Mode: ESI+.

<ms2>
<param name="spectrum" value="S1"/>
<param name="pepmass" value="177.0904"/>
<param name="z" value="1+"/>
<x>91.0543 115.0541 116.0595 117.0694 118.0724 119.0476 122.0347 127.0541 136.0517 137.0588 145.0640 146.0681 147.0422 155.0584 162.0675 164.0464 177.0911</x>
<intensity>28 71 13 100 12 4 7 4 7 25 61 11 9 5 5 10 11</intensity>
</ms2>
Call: Ion formula C11H13O2+; adduct and structure open. Estimated probability 1.00. tR 439 s.
Annotated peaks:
- 177.0911 = C11H13O2+ precursor
- 145.0640 = C10H9O+
- 137.0588 = C8H9O2+
- 127.0541 = C10H7+
- 117.0694 = C9H9+
- 115.0541 = C9H7+
- 91.0543 = C7H7+

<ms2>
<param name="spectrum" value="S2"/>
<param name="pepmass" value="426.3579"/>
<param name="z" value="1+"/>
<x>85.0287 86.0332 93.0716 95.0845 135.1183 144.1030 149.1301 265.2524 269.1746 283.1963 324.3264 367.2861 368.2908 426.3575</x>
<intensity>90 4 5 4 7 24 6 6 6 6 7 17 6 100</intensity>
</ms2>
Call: Ion formula C25H48NO4+; adduct and structure open. Class: Fatty Acyls. Estimated probability 1.00. tR 457 s.
Annotated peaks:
- 426.3575 = C25H48NO4+ precursor
- 324.3264 = C21H42NO+
- 269.1746 = C15H25O4+
- 265.2524 = C18H33O+
- 95.0845 = C7H11+
- 85.0287 = C4H5O2+

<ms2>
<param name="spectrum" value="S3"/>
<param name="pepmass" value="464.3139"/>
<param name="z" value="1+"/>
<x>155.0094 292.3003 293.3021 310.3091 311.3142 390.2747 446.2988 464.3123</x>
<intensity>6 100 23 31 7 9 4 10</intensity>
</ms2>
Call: Likely formula C23H46NO6P ([M+H]+, ion C23H47NO6P+). Class: Glycerophospholipids. Estimated probability 0.99. tR 440 s.
Possible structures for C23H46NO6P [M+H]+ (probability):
- CCCCCC=CCC=CCCCCCCCCNCCOP(=O)(O)OCC(O)CO (in silico) 0.14
- other 0.86
Annotated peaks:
- 464.3123 = C23H47NO6P+ precursor
- 446.2988 = C23H45NO5P+
- 390.2747 = C20H41NO4P+
- 310.3091 = C20H40NO+
- 292.3003 = C20H38N+
- 155.0094 = C3H8O5P+

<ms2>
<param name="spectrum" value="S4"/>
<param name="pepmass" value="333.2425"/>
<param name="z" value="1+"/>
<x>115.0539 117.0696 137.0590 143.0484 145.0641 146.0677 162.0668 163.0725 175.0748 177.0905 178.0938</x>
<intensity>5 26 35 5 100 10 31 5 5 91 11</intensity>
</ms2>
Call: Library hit: 10-Gingerol; C21H34O4; [M+H-H2O]+; Oc1ccc(CCC(=O)CC(O)CCCCCCCCC)cc1OC. Branching and double-bond position are not determined by this spectrum. tR 440 s.
Annotated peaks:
- 177.0905 = C11H13O2+
- 162.0668 = C10H10O2+•
- 145.0641 = C10H9O+
- 137.0590 = C8H9O2+
- 117.0696 = C9H9+

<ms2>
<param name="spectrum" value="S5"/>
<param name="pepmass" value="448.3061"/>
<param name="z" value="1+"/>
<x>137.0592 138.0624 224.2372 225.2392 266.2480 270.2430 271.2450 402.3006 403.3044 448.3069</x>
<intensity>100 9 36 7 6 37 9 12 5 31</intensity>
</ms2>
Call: Ion formula C26H42NO5+; adduct and structure open. Estimated probability 0.94. tR 461 s.
Annotated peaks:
- 448.3069 = C26H42NO5+ precursor
- 402.3006 = C25H40NO3+
- 270.2430 = C16H32NO2+
- 266.2480 = C17H32NO+
- 224.2372 = C15H30N+
- 137.0592 = C8H9O2+

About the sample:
MS platform: maXis
Method: C18 reverse phase UHPLC, maXis Impact HD, ESI positive, LC-MS/MS
Run type: blank
Project: GFOP - Food - Italy - Italy plate1
Keywords: food, Italy
MassIVE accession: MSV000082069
